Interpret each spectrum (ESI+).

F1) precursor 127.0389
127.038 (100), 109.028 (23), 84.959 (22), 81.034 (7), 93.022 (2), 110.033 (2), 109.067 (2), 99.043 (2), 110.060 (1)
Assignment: The ion is C6H7O3+. Eluted at 59 s.
Fragment ions: 81.034: C5H5O+; 99.043: C5H7O2+; 109.028: C6H5O2+; 127.038: C6H7O3+ precursor

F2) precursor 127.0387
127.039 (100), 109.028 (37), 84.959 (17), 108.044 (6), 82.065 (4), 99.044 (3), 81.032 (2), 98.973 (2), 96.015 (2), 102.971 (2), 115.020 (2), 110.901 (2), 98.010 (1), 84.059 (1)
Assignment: The ion is C6H7O3+. Eluted at 35 s.
Fragment ions: 81.032: C5H5O+; 99.044: C5H7O2+; 109.028: C6H5O2+; 127.039: C6H7O3+ precursor

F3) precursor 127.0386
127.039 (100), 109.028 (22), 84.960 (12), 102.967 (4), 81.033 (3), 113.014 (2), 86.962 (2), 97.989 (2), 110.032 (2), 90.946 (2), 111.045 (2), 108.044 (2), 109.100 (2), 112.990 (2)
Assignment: The ion is C6H7O3+. Eluted at 52 s.
Fragment ions: 81.033: C5H5O+; 109.028: C6H5O2+; 127.039: C6H7O3+ precursor

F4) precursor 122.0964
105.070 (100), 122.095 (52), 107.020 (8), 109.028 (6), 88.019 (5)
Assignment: The ion is C8H12N+. Eluted at 170 s.
Fragment ions: 105.070: C8H9+; 122.095: C8H12N+ precursor

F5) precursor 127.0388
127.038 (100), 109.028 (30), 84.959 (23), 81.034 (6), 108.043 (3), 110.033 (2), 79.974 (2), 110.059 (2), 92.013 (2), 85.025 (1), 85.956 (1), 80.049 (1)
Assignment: The ion is C6H7O3+. Eluted at 99 s.
Fragment ions: 81.034: C5H5O+; 109.028: C6H5O2+; 127.038: C6H7O3+ precursor

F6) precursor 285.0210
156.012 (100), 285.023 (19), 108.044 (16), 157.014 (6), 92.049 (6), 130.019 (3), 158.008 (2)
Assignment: [M+H]+ of C10H9ClN4O2S: Sulfachloropyridazine, Nc1ccc(S(=O)(=O)Nc2ccc(Cl)nn2)cc1. Eluted at 148 s.
Possible structures for C10H9ClN4O2S [M+H]+ (probability): Sulfachloropyridazine, Nc1ccc(S(=O)(=O)Nc2ccc(Cl)nn2)cc1 0.91; Sulfaclozine, Nc1ccc(S(=O)(=O)Nc2cncc(Cl)n2)cc1 0.04; something else 0.05
Fragment ions: 92.049: C6H6N+ (piece *c1ccc(N)cc1); 108.044: C6H6NO+; 156.012: C6H6NO2S+ (piece *S(=O)(=O)c1ccc(N)cc1); 285.023: C10H10ClN4O2S+ precursor

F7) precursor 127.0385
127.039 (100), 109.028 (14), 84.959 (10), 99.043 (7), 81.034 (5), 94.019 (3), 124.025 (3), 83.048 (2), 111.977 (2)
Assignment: The ion is C6H7O3+. Eluted at 55 s.
Fragment ions: 81.034: C5H5O+; 83.048: C5H7O+; 99.043: C5H7O2+; 109.028: C6H5O2+; 127.039: C6H7O3+ precursor

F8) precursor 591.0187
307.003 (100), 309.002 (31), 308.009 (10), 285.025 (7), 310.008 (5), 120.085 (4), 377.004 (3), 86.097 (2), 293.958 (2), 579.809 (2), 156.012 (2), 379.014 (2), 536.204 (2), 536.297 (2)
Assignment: The ion is C20H18Cl2N8NaO4S2+. Eluted at 153 s.

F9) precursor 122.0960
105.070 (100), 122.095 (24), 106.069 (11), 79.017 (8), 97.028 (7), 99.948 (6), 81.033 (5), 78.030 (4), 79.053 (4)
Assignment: The ion is C8H12N+. Eluted at 103 s.
Fragment ions: 105.070: C8H9+; 122.095: C8H12N+ precursor

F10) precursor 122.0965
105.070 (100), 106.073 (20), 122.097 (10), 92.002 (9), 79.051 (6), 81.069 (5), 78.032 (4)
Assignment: The ion is C8H12N+. Eluted at 37 s.
Fragment ions: 81.069: C6H9+; 105.070: C8H9+; 122.097: C8H12N+ precursor

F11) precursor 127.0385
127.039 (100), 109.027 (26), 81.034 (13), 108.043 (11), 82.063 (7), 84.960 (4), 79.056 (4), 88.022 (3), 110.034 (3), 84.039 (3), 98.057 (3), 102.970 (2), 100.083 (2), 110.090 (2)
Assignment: The ion is C6H7O3+. Eluted at 60 s.
Fragment ions: 81.034: C5H5O+; 109.027: C6H5O2+; 127.039: C6H7O3+ precursor

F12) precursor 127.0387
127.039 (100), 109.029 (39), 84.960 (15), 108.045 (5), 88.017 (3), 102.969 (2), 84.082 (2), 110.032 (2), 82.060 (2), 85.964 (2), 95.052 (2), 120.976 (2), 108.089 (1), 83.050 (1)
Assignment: The ion is C6H7O3+. Eluted at 55 s.
Fragment ions: 109.029: C6H5O2+; 127.039: C6H7O3+ precursor

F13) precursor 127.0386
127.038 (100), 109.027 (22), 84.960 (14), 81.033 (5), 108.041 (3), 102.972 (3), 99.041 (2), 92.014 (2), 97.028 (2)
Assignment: The ion is C6H7O3+. Eluted at 88 s.
Fragment ions: 81.033: C5H5O+; 97.028: C5H5O2+; 109.027: C6H5O2+; 127.038: C6H7O3+ precursor

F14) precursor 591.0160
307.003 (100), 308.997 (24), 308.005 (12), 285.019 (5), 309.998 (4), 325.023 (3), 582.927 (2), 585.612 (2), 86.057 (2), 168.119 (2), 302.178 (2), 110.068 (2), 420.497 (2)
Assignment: The ion is C20H18Cl2N8NaO4S2+. Eluted at 151 s.

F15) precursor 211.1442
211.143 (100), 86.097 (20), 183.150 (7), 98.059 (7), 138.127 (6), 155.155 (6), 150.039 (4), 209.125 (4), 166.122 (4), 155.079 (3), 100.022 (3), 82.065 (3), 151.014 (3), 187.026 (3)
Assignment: The ion is C11H19N2O2+. Eluted at 110 s.
Fragment ions: 82.065: C5H8N+; 86.097: C5H12N+; 98.059: C5H8NO+; 138.127: C9H16N+; 166.122: C10H16NO+; 183.150: C10H19N2O+; 211.143: C11H19N2O2+ precursor

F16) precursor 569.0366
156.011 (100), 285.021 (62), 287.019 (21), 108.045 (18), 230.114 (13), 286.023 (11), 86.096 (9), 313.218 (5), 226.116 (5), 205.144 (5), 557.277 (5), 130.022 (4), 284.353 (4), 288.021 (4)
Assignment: The ion is C20H19Cl2N8O4S2+. Eluted at 153 s.
Fragment ions: 86.096: C5H12N+; 108.045: C6H6NO+

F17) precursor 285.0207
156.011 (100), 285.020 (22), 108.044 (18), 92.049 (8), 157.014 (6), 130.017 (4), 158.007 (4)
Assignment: [M+H]+ of C10H9ClN4O2S: Sulfachloropyridazine, Nc1ccc(S(=O)(=O)Nc2ccc(Cl)nn2)cc1. Eluted at 149 s.
Possible structures for C10H9ClN4O2S [M+H]+ (probability): Sulfachloropyridazine, Nc1ccc(S(=O)(=O)Nc2ccc(Cl)nn2)cc1 0.91; Sulfaclozine, Nc1ccc(S(=O)(=O)Nc2cncc(Cl)n2)cc1 0.04; something else 0.05
Fragment ions: 92.049: C6H6N+ (piece *c1ccc(N)cc1); 108.044: C6H6NO+; 156.011: C6H6NO2S+ (piece *S(=O)(=O)c1ccc(N)cc1); 285.020: C10H10ClN4O2S+ precursor

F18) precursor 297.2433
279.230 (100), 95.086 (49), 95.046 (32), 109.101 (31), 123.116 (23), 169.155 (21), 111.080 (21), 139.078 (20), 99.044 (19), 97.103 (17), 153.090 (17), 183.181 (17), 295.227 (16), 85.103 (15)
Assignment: The ion is C18H33O3+. Eluted at 285 s.
Fragment ions: 95.086: C7H11+; 99.044: C5H7O2+; 109.101: C8H13+; 111.080: C7H11O+; 123.116: C9H15+; 153.090: C9H13O2+; 279.230: C18H31O2+

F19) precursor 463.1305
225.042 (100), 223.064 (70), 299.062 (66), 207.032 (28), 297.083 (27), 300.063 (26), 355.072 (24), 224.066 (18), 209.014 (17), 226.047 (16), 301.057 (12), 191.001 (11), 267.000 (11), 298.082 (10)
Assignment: The ion is C23H22F3N2O3S+. Eluted at 358 s.
Fragment ions: 223.064: C14H8FN2+; 298.082: C18H11F3N+

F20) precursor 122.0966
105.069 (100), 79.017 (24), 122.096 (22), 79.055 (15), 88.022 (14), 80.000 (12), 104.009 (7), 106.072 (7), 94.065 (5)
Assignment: The ion is C8H12N+. Likely class: Benzene and substituted derivatives. Eluted at 136 s.
Fragment ions: 79.055: C6H7+; 94.065: C6H8N+; 105.069: C8H9+; 122.096: C8H12N+ precursor

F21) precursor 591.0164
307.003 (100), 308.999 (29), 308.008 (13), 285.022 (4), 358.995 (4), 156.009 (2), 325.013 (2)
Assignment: The ion is C20H18Cl2N8NaO4S2+. Likely class: Benzene and substituted derivatives. Eluted at 152 s.

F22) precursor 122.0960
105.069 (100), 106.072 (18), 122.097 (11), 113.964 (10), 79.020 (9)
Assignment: The ion is C8H12N+. Eluted at 134 s.
Fragment ions: 105.069: C8H9+; 122.097: C8H12N+ precursor

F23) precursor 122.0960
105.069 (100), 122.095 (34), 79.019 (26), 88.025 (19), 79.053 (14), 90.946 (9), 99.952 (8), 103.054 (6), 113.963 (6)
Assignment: The ion is C8H12N+. Eluted at 279 s.
Fragment ions: 79.053: C6H7+; 105.069: C8H9+; 122.095: C8H12N+ precursor

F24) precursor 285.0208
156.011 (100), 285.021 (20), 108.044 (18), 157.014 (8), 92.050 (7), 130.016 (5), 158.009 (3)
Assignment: [M+H]+ of C10H9ClN4O2S: Sulfachloropyridazine, Nc1ccc(S(=O)(=O)Nc2ccc(Cl)nn2)cc1. Likely class: Benzene and substituted derivatives. Eluted at 150 s.
Possible structures for C10H9ClN4O2S [M+H]+ (probability): Sulfachloropyridazine, Nc1ccc(S(=O)(=O)Nc2ccc(Cl)nn2)cc1 0.91; Sulfaclozine, Nc1ccc(S(=O)(=O)Nc2cncc(Cl)n2)cc1 0.04; something else 0.05
Fragment ions: 92.050: C6H6N+ (piece *c1ccc(N)cc1); 108.044: C6H6NO+; 130.016: C4H5ClN3+ (piece *Nc1ccc(Cl)nn1); 156.011: C6H6NO2S+ (piece *S(=O)(=O)c1ccc(N)cc1); 285.021: C10H10ClN4O2S+ precursor

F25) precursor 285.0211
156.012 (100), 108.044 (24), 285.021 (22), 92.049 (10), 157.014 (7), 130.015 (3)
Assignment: [M+H]+ of Sulfachloropyridazine (C10H9ClN4O2S); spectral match. c1(S(=O)(=O)Nc2ccc(Cl)nn2)ccc(N)cc1 The isomer Sulfaclozine (Nc1ccc(S(=O)(=O)Nc2cncc(Cl)n2)cc1) fits about as well. Eluted at 153 s.
Fragment ions: 92.049: C6H6N+; 108.044: C6H6NO+; 130.015: C4H5ClN3+; 156.012: C6H6NO2S+; 285.021: C10H10ClN4O2S+ precursor

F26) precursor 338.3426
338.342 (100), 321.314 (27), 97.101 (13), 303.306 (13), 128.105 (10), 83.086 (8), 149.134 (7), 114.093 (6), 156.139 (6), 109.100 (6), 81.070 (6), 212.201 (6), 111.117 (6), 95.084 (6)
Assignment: C22H44NO+; most likely C22H43NO as [M+H]+. No structure assigned. Likely class: Fatty Acyls. Eluted at 465 s.
Fragment ions: 81.070: C6H9+; 83.086: C6H11+; 97.101: C7H13+; 109.100: C8H13+; 111.117: C8H15+; 156.139: C9H18NO+; 212.201: C13H26NO+; 303.306: C22H39+; 321.314: C22H41O+; 338.342: C22H44NO+ precursor

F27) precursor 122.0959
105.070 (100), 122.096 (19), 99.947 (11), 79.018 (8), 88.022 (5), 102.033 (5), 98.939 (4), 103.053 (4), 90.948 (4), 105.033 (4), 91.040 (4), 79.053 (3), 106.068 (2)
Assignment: The ion is C8H12N+. Likely class: Benzene and substituted derivatives. Eluted at 300 s.
Fragment ions: 105.070: C8H9+; 122.096: C8H12N+ precursor

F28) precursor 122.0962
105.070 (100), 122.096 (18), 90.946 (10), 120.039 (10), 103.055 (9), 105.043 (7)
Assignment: The ion is C8H12N+. Eluted at 269 s.
Fragment ions: 105.070: C8H9+; 122.096: C8H12N+ precursor

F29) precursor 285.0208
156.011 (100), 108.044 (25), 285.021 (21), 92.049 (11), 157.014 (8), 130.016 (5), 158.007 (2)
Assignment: Neutral formula C10H9ClN4O2S ([M+H]+); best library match Sulfachloropyridazine, SMILES Nc1ccc(S(=O)(=O)Nc2ccc(Cl)nn2)cc1. Alternative with the same formula: Sulfaclozine (Nc1ccc(S(=O)(=O)Nc2cncc(Cl)n2)cc1). Eluted at 152 s.
Fragment ions: 92.049: C6H6N+; 108.044: C6H6NO+; 130.016: C4H5ClN3+; 156.011: C6H6NO2S+; 285.021: C10H10ClN4O2S+ precursor

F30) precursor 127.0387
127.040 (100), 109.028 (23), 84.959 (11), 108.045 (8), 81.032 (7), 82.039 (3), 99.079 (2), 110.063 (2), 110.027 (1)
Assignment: The ion is C6H7O3+. Eluted at 61 s.
Fragment ions: 81.032: C5H5O+; 109.028: C6H5O2+; 127.040: C6H7O3+ precursor

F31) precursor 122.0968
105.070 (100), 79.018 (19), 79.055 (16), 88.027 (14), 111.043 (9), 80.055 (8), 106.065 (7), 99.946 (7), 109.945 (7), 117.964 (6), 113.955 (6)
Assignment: The ion is C8H12N+. Likely class: Benzene and substituted derivatives. Eluted at 316 s.
Fragment ions: 79.055: C6H7+; 105.070: C8H9+; 106.065: C7H8N+

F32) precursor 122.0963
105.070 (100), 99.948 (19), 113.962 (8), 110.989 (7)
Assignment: The ion is C8H12N+. Likely class: Benzene and substituted derivatives. Eluted at 265 s.
Fragment ions: 105.070: C8H9+

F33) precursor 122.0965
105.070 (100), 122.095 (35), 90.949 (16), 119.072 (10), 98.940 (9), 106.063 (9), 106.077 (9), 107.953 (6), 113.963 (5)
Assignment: The ion is C8H12N+. Likely class: Benzene and substituted derivatives. Eluted at 316 s.
Fragment ions: 105.070: C8H9+; 122.095: C8H12N+ precursor

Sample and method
Mass spectrometer: maXis
Run type: blank
Method: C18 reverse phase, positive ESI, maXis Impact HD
Project: HMP cultures full set
